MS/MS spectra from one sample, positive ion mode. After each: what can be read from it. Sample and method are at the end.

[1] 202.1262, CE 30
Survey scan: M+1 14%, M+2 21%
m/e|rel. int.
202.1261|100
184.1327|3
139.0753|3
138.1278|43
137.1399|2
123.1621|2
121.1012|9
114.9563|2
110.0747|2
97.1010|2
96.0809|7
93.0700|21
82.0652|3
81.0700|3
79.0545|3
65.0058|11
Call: 9-methanesulfinylnonanenitrile, C[S+]([O-])CCCCCCCCC#N or a close isomer (C10H19NOS, [M+H]+). Likely class: Sulfoxides. It comes off at 16 s.
Structure candidates for C10H19NOS [M+H]+, most likely first: 9-methanesulfinylnonanenitrile, C[S+]([O-])CCCCCCCCC#N (46%); something else (54%)
Annotated peaks: m/z 202.1261 C10H20NOS+ precursor; m/z 138.1278 C9H16N+ (loss of CH4OS); m/z 121.1012 C9H13+ (loss of CH7NOS); m/z 97.1010 C7H13+ (loss of C3H7NOS); m/z 96.0809 C6H10N+ (loss of C4H10OS); m/z 93.0700 C7H9+ (loss of C3H11NOS); m/z 82.0652 C5H8N+ (loss of C5H12OS); m/z 81.0700 C6H9+ (loss of C4H11NOS); m/z 79.0545 C6H7+ (loss of C4H13NOS); m/z 65.0058 CH5OS+ (loss of C9H15N)

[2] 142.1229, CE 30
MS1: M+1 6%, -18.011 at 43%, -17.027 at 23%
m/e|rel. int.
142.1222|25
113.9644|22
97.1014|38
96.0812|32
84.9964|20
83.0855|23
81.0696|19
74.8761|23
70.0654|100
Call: Composition C8H16NO+; not identified further. It comes off at 16 s.
Structure candidates for C8H17NO2 [M+H-H2O]+, most likely first: Pregabalin, CC(C)CC(CN)CC(=O)O (18%); something else (82%)
Annotated peaks: m/z 142.1222 C8H16NO+ precursor; m/z 97.1014 C7H13+ (loss of CH3NO); m/z 96.0812 C6H10N+ (loss of C2H6O); m/z 83.0855 C6H11+ (loss of C2H5NO); m/z 81.0696 C6H9+ (loss of C2H7NO); m/z 70.0654 C4H8N+ (loss of C4H8O)

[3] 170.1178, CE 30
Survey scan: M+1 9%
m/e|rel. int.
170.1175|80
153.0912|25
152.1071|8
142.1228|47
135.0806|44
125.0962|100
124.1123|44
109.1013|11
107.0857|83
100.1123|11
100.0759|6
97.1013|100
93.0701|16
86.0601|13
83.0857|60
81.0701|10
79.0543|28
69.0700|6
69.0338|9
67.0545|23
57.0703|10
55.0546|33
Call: Composition C9H16NO2+; not identified further. It comes off at 17 s.
Annotated peaks: m/z 170.1175 C9H16NO2+ precursor; m/z 153.0912 C9H13O2+ (loss of NH3); m/z 152.1071 C9H14NO+ (loss of H2O); m/z 142.1228 C8H16NO+ (loss of CO); m/z 135.0806 C9H11O+ (loss of H2O + NH3); m/z 125.0962 C8H13O+ (loss of CH3NO); m/z 124.1123 C8H14N+ (loss of CH2O2); m/z 109.1013 C8H13+ (loss of CH3NO2); m/z 107.0857 C8H11+ (loss of CH5NO2); m/z 100.1123 C6H14N+ (loss of C3H2O2); m/z 100.0759 C5H10NO+ (loss of C4H6O); m/z 97.1013 C7H13+ (loss of C2H3NO2); m/z 93.0701 C7H9+ (loss of C2H7NO2); m/z 86.0601 C4H8NO+ (loss of C5H8O); m/z 83.0857 C6H11+ (loss of C3H5NO2); m/z 81.0701 C6H9+ (loss of C3H7NO2); m/z 79.0543 C6H7+ (loss of C3H9NO2); m/z 69.0700 C5H9+ (loss of C4H7NO2); m/z 69.0338 C4H5O+ (loss of C5H11NO); m/z 67.0545 C5H7+ (loss of C4H9NO2); m/z 57.0703 C4H9+ (loss of C5H7NO2); m/z 55.0546 C4H7+ (loss of C5H9NO2)

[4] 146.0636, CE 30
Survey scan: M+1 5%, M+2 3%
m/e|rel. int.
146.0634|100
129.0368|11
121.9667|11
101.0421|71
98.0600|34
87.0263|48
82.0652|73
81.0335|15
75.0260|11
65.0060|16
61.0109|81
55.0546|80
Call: Composition C6H12NOS+; not identified further. Likely class: Sulfoxides. It comes off at 18 s.
Annotated peaks: m/z 146.0634 C6H12NOS+ precursor; m/z 129.0368 C6H9OS+ (loss of NH3); m/z 101.0421 C5H9S+ (loss of CH3NO); m/z 98.0600 C5H8NO+ (loss of CH4S); m/z 87.0263 C4H7S+ (loss of C2H5NO); m/z 82.0652 C5H8N+ (loss of CH4OS); m/z 81.0335 C5H5O+ (loss of CH7NS); m/z 75.0260 C3H7S+ (loss of C3H5NO); m/z 65.0060 CH5OS+ (loss of C5H7N); m/z 61.0109 C2H5S+ (loss of C4H7NO); m/z 55.0546 C4H7+ (loss of C2H5NOS)

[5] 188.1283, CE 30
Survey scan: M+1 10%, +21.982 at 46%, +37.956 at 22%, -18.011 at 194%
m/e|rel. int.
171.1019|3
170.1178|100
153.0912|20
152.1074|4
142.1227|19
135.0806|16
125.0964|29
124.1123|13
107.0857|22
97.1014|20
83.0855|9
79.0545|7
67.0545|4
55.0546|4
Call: Ion C9H18NO3+, likely [M+H]+ of C9H17NO3; structure open. Likely class: Fatty Acyls. It comes off at 18 s.
Structure candidates for C9H17NO3 [M+H]+, most likely first: 9-amino-9-oxononanoic acid, NC(=O)CCCCCCCC(=O)O (35%); 8-amino-7-oxononanoic acid, CC(N)C(=O)CCCCCC(=O)O (7%); 8-amino-2-methyl-8-oxooctanoic acid, CC(CCCCCC(N)=O)C(=O)O (5%); something else (53%)
Annotated peaks: m/z 170.1178 C9H16NO2+ (loss of H2O); m/z 153.0912 C9H13O2+ (loss of H2O + NH3); m/z 152.1074 C9H14NO+ (loss of 2 H2O); m/z 142.1227 C8H16NO+ (loss of CH2O2); m/z 135.0806 C9H11O+ (loss of 2 H2O + NH3); m/z 125.0964 C8H13O+ (loss of CH5NO2); m/z 124.1123 C8H14N+ (loss of CH2O2 + H2O); m/z 107.0857 C8H11+ (loss of CH7NO3); m/z 97.1014 C7H13+ (loss of C2H5NO3); m/z 83.0855 C6H11+ (loss of C3H7NO3); m/z 79.0545 C6H7+ (loss of C3H11NO3)

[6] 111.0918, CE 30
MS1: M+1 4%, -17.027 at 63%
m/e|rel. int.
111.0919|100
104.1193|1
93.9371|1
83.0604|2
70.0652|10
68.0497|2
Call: Composition C6H11N2+; not identified further. It comes off at 19 s.
Annotated peaks: m/z 111.0919 C6H11N2+ precursor; m/z 83.0604 C4H7N2+ (loss of C2H4); m/z 70.0652 C4H8N+ (loss of C2H3N); m/z 68.0497 C4H6N+ (loss of C2H5N)

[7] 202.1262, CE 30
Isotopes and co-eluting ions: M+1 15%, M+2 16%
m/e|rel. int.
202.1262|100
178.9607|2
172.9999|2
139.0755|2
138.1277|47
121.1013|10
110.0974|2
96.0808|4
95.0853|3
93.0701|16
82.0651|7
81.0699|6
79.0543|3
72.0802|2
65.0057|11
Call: Tentative: 9-methanesulfinylnonanenitrile (C10H19NOS, [M+H]+), CS(=O)CCCCCCCCC#N, or a close isomer. Class: Organosulfur compounds > Sulfoxides. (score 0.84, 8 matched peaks). It comes off at 19 s.
Annotated peaks: m/z 202.1262 C10H20NOS+ precursor; m/z 138.1277 C9H16N+ (loss of CH4OS); m/z 121.1013 C9H13+ (loss of CH7NOS); m/z 96.0808 C6H10N+ (loss of C4H10OS); m/z 95.0853 C7H11+ (loss of C3H9NOS); m/z 93.0701 C7H9+ (loss of C3H11NOS); m/z 82.0651 C5H8N+ (loss of C5H12OS); m/z 81.0699 C6H9+ (loss of C4H11NOS); m/z 79.0543 C6H7+ (loss of C4H13NOS)

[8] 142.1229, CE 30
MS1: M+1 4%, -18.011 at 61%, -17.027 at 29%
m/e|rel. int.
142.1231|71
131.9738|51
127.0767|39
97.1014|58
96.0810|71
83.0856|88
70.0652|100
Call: Composition C8H16NO+; not identified further. It comes off at 19 s.
Annotated peaks: m/z 142.1231 C8H16NO+ precursor; m/z 97.1014 C7H13+ (loss of CH3NO); m/z 96.0810 C6H10N+ (loss of C2H6O); m/z 83.0856 C6H11+ (loss of C2H5NO); m/z 70.0652 C4H8N+ (loss of C4H8O)

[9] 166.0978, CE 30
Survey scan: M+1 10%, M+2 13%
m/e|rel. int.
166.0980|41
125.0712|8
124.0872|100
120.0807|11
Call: Ion C8H12N3O+, likely [M+H]+ of C8H11N3O; structure open. It comes off at 20 s.
Annotated peaks: m/z 166.0980 C8H12N3O+ precursor; m/z 125.0712 C6H9N2O+ (loss of C2H3N); m/z 124.0872 C6H10N3+ (loss of C2H2O)

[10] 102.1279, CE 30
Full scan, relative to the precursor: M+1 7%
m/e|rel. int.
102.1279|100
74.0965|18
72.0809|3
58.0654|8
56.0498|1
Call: Ion C6H16N+, likely [M+H]+ of C6H15N; structure open. Likely class: Organonitrogen compounds. It comes off at 20 s.
Structure candidates for C6H15N [M+H]+, most likely first: Triethylamine, CCN(CC)CC (45%); something else (55%)
Annotated peaks: m/z 102.1279 C6H16N+ precursor; m/z 74.0965 C4H12N+ (loss of C2H4); m/z 72.0809 C4H10N+ (loss of C2H6); m/z 58.0654 C3H8N+ (loss of C3H8)

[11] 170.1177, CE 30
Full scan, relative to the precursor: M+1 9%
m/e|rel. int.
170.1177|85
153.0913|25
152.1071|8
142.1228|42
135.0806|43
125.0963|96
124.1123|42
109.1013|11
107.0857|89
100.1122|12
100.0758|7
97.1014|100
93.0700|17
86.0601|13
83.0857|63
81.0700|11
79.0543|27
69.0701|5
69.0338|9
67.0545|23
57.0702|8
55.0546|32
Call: Composition C9H16NO2+; not identified further. It comes off at 20 s.
Annotated peaks: m/z 170.1177 C9H16NO2+ precursor; m/z 153.0913 C9H13O2+ (loss of NH3); m/z 152.1071 C9H14NO+ (loss of H2O); m/z 142.1228 C8H16NO+ (loss of CO); m/z 135.0806 C9H11O+ (loss of H2O + NH3); m/z 125.0963 C8H13O+ (loss of CH3NO); m/z 124.1123 C8H14N+ (loss of CH2O2); m/z 109.1013 C8H13+ (loss of CH3NO2); m/z 107.0857 C8H11+ (loss of CH5NO2); m/z 100.1122 C6H14N+ (loss of C3H2O2); m/z 100.0758 C5H10NO+ (loss of C4H6O); m/z 97.1014 C7H13+ (loss of C2H3NO2); m/z 93.0700 C7H9+ (loss of C2H7NO2); m/z 86.0601 C4H8NO+ (loss of C5H8O); m/z 83.0857 C6H11+ (loss of C3H5NO2); m/z 81.0700 C6H9+ (loss of C3H7NO2); m/z 79.0543 C6H7+ (loss of C3H9NO2); m/z 69.0701 C5H9+ (loss of C4H7NO2); m/z 69.0338 C4H5O+ (loss of C5H11NO); m/z 67.0545 C5H7+ (loss of C4H9NO2); m/z 57.0702 C4H9+ (loss of C5H7NO2); m/z 55.0546 C4H7+ (loss of C5H9NO2)

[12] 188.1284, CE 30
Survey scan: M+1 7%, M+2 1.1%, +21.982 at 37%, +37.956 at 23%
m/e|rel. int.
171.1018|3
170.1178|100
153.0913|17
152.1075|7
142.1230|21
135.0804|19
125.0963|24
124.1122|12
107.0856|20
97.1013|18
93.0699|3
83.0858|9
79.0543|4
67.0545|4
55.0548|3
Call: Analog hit: Azelaic acid | O=C(O)CCCCCCCC(=O)O | [M+H]+ | delta -0.9840 | +HN -O. So [M+H]+ of C9H17NO3. Likely change: O replaced by NH (such as acid to amide). The formula is firmer than the structure. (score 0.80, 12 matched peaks). It comes off at 21 s.
Annotated peaks: m/z 171.1018 C9H15O3+ (loss of NH3); m/z 170.1178 C9H16NO2+ (loss of H2O); m/z 153.0913 C9H13O2+ (loss of H2O + NH3); m/z 152.1075 C9H14NO+ (loss of 2 H2O); m/z 142.1230 C8H16NO+ (loss of CH2O2); m/z 135.0804 C9H11O+ (loss of 2 H2O + NH3); m/z 125.0963 C8H13O+ (loss of CH5NO2); m/z 124.1122 C8H14N+ (loss of CH2O2 + H2O); m/z 107.0856 C8H11+ (loss of CH7NO3); m/z 97.1013 C7H13+ (loss of C2H5NO3); m/z 93.0699 C7H9+ (loss of C2H9NO3); m/z 83.0858 C6H11+ (loss of C3H7NO3); m/z 79.0543 C6H7+ (loss of C3H11NO3); m/z 67.0545 C5H7+ (loss of C4H11NO3); m/z 55.0548 C4H7+ (loss of C5H11NO3)

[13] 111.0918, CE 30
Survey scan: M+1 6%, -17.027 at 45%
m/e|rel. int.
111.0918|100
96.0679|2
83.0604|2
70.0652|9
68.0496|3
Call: Composition C6H11N2+; not identified further. It comes off at 22 s.
Annotated peaks: m/z 111.0918 C6H11N2+ precursor; m/z 83.0604 C4H7N2+ (loss of C2H4); m/z 70.0652 C4H8N+ (loss of C2H3N); m/z 68.0496 C4H6N+ (loss of C2H5N)

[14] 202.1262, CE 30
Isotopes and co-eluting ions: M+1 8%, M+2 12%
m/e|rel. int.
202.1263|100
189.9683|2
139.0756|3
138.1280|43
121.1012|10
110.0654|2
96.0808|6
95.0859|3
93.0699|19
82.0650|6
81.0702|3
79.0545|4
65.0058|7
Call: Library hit: 9-methanesulfinylnonanenitrile; C10H19NOS; [M+H]+; CS(=O)CCCCCCCCC#N. Compound class: Organosulfur compounds > Sulfoxides. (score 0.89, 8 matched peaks). It comes off at 22 s.
Annotated peaks: m/z 202.1263 C10H20NOS+ precursor; m/z 138.1280 C9H16N+ (*CCCCCCCCC#N); m/z 121.1012 C9H13+ (loss of CH7NOS); m/z 96.0808 C6H10N+ (*CCCCCC#N); m/z 95.0859 C7H11+ (loss of C3H9NOS); m/z 93.0699 C7H9+ (loss of C3H11NOS); m/z 82.0650 C5H8N+ (*CCCCC#N); m/z 81.0702 C6H9+ (loss of C4H11NOS); m/z 79.0545 C6H7+ (loss of C4H13NOS)

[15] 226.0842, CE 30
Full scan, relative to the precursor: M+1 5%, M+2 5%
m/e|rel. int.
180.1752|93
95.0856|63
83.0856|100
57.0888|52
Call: Ion C9H17KNO3+, likely [M+K]+ of C9H17NO3; structure open. Likely class: Fatty Acyls. Another ion of the same compound would help confirm this. It comes off at 22 s.
Annotated peaks: m/z 95.0856 C7H11+ (loss of C2H6KNO3); m/z 83.0856 C6H11+ (loss of C3H6KNO3)

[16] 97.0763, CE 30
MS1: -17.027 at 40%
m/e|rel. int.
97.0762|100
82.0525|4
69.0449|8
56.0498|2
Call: Composition C5H9N2+; not identified further. It comes off at 23 s.
Structure candidates, most likely first: 2-ethyl-1H-imidazole, CCc1ncc[nH]1 as [M+H]+ (25%); 1,3-dimethylimidazolium, Cn1cc[n+](C)c1 as [M]+ (6%); something else (69%)
Annotated peaks: m/z 97.0762 C5H9N2+ precursor; m/z 69.0449 C3H5N2+ (loss of C2H4); m/z 56.0498 C3H6N+ (loss of C2H3N)

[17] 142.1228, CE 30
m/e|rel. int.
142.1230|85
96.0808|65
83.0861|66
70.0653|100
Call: Composition C8H16NO+; not identified further. It comes off at 23 s.
Structure candidates for C8H17NO2 [M+H-H2O]+, most likely first: Pregabalin, CC(C)CC(CN)CC(=O)O (18%); something else (82%)
Annotated peaks: m/z 142.1230 C8H16NO+ precursor; m/z 96.0808 C6H10N+ (loss of C2H6O); m/z 83.0861 C6H11+ (loss of C2H5NO); m/z 70.0653 C4H8N+ (loss of C4H8O)

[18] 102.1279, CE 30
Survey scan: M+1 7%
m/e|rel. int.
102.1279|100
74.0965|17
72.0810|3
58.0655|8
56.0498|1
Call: Ion C6H16N+, likely [M+H]+ of C6H15N; structure open. Likely class: Organonitrogen compounds. It comes off at 23 s.
Structure candidates for C6H15N [M+H]+, most likely first: Triethylamine, CCN(CC)CC (45%); something else (55%)
Annotated peaks: m/z 102.1279 C6H16N+ precursor; m/z 74.0965 C4H12N+ (loss of C2H4); m/z 72.0810 C4H10N+ (loss of C2H6); m/z 58.0655 C3H8N+ (loss of C3H8)

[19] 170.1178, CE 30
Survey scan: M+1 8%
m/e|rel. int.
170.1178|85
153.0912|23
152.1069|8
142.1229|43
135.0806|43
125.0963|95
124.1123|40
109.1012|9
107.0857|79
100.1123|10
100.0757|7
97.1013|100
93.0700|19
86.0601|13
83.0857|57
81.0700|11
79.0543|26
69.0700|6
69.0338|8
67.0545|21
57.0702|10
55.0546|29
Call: Composition C9H16NO2+; not identified further. It comes off at 24 s.
Annotated peaks: m/z 170.1178 C9H16NO2+ precursor; m/z 153.0912 C9H13O2+ (loss of NH3); m/z 152.1069 C9H14NO+ (loss of H2O); m/z 142.1229 C8H16NO+ (loss of CO); m/z 135.0806 C9H11O+ (loss of H2O + NH3); m/z 125.0963 C8H13O+ (loss of CH3NO); m/z 124.1123 C8H14N+ (loss of CH2O2); m/z 109.1012 C8H13+ (loss of CH3NO2); m/z 107.0857 C8H11+ (loss of CH5NO2); m/z 100.1123 C6H14N+ (loss of C3H2O2); m/z 100.0757 C5H10NO+ (loss of C4H6O); m/z 97.1013 C7H13+ (loss of C2H3NO2); m/z 93.0700 C7H9+ (loss of C2H7NO2); m/z 86.0601 C4H8NO+ (loss of C5H8O); m/z 83.0857 C6H11+ (loss of C3H5NO2); m/z 81.0700 C6H9+ (loss of C3H7NO2); m/z 79.0543 C6H7+ (loss of C3H9NO2); m/z 69.0700 C5H9+ (loss of C4H7NO2); m/z 69.0338 C4H5O+ (loss of C5H11NO); m/z 67.0545 C5H7+ (loss of C4H9NO2); m/z 57.0702 C4H9+ (loss of C5H7NO2); m/z 55.0546 C4H7+ (loss of C5H9NO2)

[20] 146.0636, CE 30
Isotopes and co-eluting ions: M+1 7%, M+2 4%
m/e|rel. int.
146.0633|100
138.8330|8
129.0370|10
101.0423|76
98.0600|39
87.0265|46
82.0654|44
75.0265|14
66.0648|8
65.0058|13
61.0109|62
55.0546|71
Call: Composition C6H12NOS+; not identified further. Likely class: Sulfoxides. It comes off at 24 s.
Annotated peaks: m/z 146.0633 C6H12NOS+ precursor; m/z 129.0370 C6H9OS+ (loss of NH3); m/z 101.0423 C5H9S+ (loss of CH3NO); m/z 98.0600 C5H8NO+ (loss of CH4S); m/z 87.0265 C4H7S+ (loss of C2H5NO); m/z 82.0654 C5H8N+ (loss of CH4OS); m/z 75.0265 C3H7S+ (loss of C3H5NO); m/z 65.0058 CH5OS+ (loss of C5H7N); m/z 61.0109 C2H5S+ (loss of C4H7NO); m/z 55.0546 C4H7+ (loss of C2H5NOS)

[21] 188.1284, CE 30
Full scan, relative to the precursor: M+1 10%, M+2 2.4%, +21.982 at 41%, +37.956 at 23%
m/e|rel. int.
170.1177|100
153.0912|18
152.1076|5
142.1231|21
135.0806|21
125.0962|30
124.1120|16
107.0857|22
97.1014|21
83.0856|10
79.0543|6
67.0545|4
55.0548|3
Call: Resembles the [M+H]+ spectrum of Azelaic acid (O=C(O)CCCCCCCC(=O)O, m/z 189.1121); the precursor differs by +HN -O. Formula C9H17NO3, [M+H]+. Probably O replaced by NH (such as acid to amide); the site is not known. The scaffold is a hypothesis. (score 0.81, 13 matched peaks). It comes off at 24 s.
Annotated peaks: m/z 170.1177 C9H16NO2+ (loss of H2O); m/z 153.0912 C9H13O2+ (loss of H2O + NH3); m/z 152.1076 C9H14NO+ (loss of 2 H2O); m/z 142.1231 C8H16NO+ (loss of CH2O2); m/z 135.0806 C9H11O+ (loss of 2 H2O + NH3); m/z 125.0962 C8H13O+ (loss of CH5NO2); m/z 124.1120 C8H14N+ (loss of CH2O2 + H2O); m/z 107.0857 C8H11+ (loss of CH7NO3); m/z 97.1014 C7H13+ (loss of C2H5NO3); m/z 83.0856 C6H11+ (loss of C3H7NO3); m/z 79.0543 C6H7+ (loss of C3H11NO3); m/z 67.0545 C5H7+ (loss of C4H11NO3); m/z 55.0548 C4H7+ (loss of C5H11NO3)

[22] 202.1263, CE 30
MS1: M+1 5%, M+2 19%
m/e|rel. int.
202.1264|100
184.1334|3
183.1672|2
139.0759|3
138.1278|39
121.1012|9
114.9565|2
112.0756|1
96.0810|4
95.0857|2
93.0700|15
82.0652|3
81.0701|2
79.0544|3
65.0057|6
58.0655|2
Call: Formula C10H19NOS, ion [M+H]+. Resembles 9-methanesulfinylnonanenitrile (CS(=O)CCCCCCCCC#N) but not peak for peak; possibly an isomer. Class: Sulfoxides. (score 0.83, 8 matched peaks). It comes off at 26 s.
Annotated peaks: m/z 202.1264 C10H20NOS+ precursor; m/z 138.1278 C9H16N+ (loss of CH4OS); m/z 121.1012 C9H13+ (loss of CH7NOS); m/z 96.0810 C6H10N+ (loss of C4H10OS); m/z 95.0857 C7H11+ (loss of C3H9NOS); m/z 93.0700 C7H9+ (loss of C3H11NOS); m/z 82.0652 C5H8N+ (loss of C5H12OS); m/z 81.0701 C6H9+ (loss of C4H11NOS); m/z 79.0544 C6H7+ (loss of C4H13NOS)

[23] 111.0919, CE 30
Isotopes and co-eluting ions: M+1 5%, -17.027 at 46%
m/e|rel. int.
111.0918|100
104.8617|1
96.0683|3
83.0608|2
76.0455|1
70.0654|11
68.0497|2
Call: Composition C6H11N2+; not identified further. It comes off at 26 s.
Annotated peaks: m/z 111.0918 C6H11N2+ precursor; m/z 83.0608 C4H7N2+ (loss of C2H4); m/z 70.0654 C4H8N+ (loss of C2H3N); m/z 68.0497 C4H6N+ (loss of C2H5N)

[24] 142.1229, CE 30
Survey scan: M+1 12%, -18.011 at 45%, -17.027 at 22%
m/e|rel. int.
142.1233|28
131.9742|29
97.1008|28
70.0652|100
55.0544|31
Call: Composition C8H16NO+; not identified further. It comes off at 26 s.
Annotated peaks: m/z 142.1233 C8H16NO+ precursor; m/z 97.1008 C7H13+ (loss of CH3NO); m/z 70.0652 C4H8N+ (loss of C4H8O); m/z 55.0544 C4H7+ (loss of C4H9NO)

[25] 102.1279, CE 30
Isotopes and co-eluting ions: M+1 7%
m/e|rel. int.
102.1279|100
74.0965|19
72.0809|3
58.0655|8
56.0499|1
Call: Ion C6H16N+, likely [M+H]+ of C6H15N; structure open. Likely class: Organonitrogen compounds. It comes off at 26 s.
Structure candidates for C6H15N [M+H]+, most likely first: Triethylamine, CCN(CC)CC (45%); something else (55%)
Annotated peaks: m/z 102.1279 C6H16N+ precursor; m/z 74.0965 C4H12N+ (loss of C2H4); m/z 72.0809 C4H10N+ (loss of C2H6); m/z 58.0655 C3H8N+ (loss of C3H8)

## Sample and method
Species: Arabidopsis thaliana
Instrument: Thermo Q Exactive HF hybrid Orbitrap
Material: plant tissue
Method: HILIC amide, positive mode
Title: Arabidopsis Nit1 knockout metabolomics
